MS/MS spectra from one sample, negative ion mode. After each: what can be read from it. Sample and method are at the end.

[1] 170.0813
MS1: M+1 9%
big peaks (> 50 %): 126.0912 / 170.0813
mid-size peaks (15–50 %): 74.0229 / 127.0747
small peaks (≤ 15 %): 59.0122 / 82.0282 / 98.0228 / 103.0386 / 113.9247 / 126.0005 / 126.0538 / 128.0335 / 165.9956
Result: Ion C8H12NO3-, likely [M-H]- of C8H13NO3; structure open. (p = 0.93). tR 6.6 min. Energy setting: 30.
Structure candidates for C8H13NO3 [M-H]-, most likely first: Epogymnolactam, CCCCC1(O)NC(=O)C2OC21, p=0.04; 4-(5-oxopyrrolidin-2-yl)butanoic acid, O=C(O)CCCC1CCC(=O)N1, p=0.04; 3-(5-oxopyrrolidin-2-yl)butanoic acid, CC(CC(=O)O)C1CCC(=O)N1, p=0.03; none of these, p=0.89

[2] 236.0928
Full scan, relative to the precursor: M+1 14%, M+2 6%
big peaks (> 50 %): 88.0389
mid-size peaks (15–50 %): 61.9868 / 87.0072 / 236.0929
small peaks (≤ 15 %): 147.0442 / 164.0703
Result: The ion is C12H14NO4-. (p = 0.99). tR 6.7 min. Energy setting: 30.

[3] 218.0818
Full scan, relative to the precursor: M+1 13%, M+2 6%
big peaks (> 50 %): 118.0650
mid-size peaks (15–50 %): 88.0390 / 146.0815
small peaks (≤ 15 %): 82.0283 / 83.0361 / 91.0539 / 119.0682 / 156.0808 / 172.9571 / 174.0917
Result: Ion C12H12NO3-, likely [M-H]- of C12H13NO3; structure open. (p = 0.96). tR 6.7 min. Energy setting: 30.
Structure candidates for C12H13NO3 [M-H]-, most likely first: 3-phenyl-2-(prop-2-enoylamino)propanoic acid, C=CC(=O)NC(Cc1ccccc1)C(=O)O, p=0.17; none of these, p=0.83

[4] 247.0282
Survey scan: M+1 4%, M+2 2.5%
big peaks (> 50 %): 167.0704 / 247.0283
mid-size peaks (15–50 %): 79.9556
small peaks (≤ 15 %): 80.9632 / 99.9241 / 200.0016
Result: Ion C9H11O6S-, likely [M-H]- of C9H12O6S; structure open. (p = 0.97). tR 6.8 min. Energy setting: 30.

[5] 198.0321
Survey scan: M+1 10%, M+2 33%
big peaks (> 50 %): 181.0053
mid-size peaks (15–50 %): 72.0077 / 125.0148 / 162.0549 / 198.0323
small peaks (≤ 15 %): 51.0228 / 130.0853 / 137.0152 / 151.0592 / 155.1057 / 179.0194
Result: The ion is C9H9ClNO2-. (p = 1.00). tR 6.8 min. Energy setting: 30.

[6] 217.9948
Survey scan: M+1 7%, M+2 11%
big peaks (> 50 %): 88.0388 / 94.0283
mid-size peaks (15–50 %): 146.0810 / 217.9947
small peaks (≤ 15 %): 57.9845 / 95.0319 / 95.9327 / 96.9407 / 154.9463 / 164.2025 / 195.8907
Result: C7H8NO3S2- fits the precursor and fragments; [M-H]- of C7H9NO3S2. Structure not assigned. tR 7.0 min. Energy setting: 30.

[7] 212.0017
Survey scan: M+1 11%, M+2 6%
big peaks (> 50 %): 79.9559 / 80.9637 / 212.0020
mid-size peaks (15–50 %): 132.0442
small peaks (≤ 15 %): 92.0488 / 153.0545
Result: Neutral formula C8H7NO4S ([M-H]-); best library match Indoxyl sulfate, SMILES O=S(=O)(O)Oc1c[nH]c2ccccc12. tR 7.0 min. Energy setting: 30.

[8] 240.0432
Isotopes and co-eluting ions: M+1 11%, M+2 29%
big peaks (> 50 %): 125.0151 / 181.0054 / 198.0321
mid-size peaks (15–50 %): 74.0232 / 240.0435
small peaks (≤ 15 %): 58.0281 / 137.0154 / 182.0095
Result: Ion C11H11ClNO3-, likely [M-H]- of C11H12ClNO3; structure open. (p = 1.00). tR 7.2 min. Energy setting: 30.
Structure candidates for C11H12ClNO3 [M-H]-, most likely first: N-acetyl-4-chlorophenylalanine, CC(=O)NC(Cc1ccc(Cl)cc1)C(=O)O, p=0.17; 2-acetamido-3-(2-chlorophenyl)propanoic acid, CC(=O)NC(Cc1ccccc1Cl)C(=O)O, p=0.14; 2-acetamido-3-(3-chlorophenyl)propanoic acid, CC(=O)NC(Cc1cccc(Cl)c1)C(=O)O, p=0.04; none of these, p=0.65

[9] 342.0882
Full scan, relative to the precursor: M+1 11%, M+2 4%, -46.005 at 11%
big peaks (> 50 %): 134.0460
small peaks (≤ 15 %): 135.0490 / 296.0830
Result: The ion is C12H16N5O5S-. (p = 0.98). tR 7.3 min. Energy setting: 30.

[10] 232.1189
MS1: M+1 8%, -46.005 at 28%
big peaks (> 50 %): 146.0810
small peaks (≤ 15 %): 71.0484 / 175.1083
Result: The ion is C10H18NO5-. (p = 0.99). tR 7.4 min. Energy setting: 30.

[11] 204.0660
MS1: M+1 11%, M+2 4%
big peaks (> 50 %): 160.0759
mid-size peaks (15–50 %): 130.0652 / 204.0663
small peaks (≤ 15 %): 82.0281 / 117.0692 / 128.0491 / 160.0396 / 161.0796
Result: Ion C11H10NO3-, likely [M-H]- of C11H11NO3; structure open. (p = 0.99). tR 7.4 min. Energy setting: 30.
Structure candidates for C11H11NO3 [M-H]-, most likely first: N-Cinnamoylglycine, O=C(O)CNC(=O)C=Cc1ccccc1, p=0.48; none of these, p=0.52

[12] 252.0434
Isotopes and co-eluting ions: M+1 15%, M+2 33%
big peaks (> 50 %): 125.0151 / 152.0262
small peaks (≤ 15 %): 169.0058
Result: Ion C10H10N3O3S-; neutral C10H11N3O3S, RDBE 7; structure open. tR 7.4 min. Energy setting: 30.

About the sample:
Source: Mus musculus
Mass spectrometer: Thermo Q Exactive Orbitrap
Preparation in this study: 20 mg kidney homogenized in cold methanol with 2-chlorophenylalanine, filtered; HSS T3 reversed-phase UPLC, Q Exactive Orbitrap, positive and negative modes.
Sample metadata: strain: C57BL/6; material: kidney; treatment: sham surgery; method: negative mode; time: day 21 after surgery
Title: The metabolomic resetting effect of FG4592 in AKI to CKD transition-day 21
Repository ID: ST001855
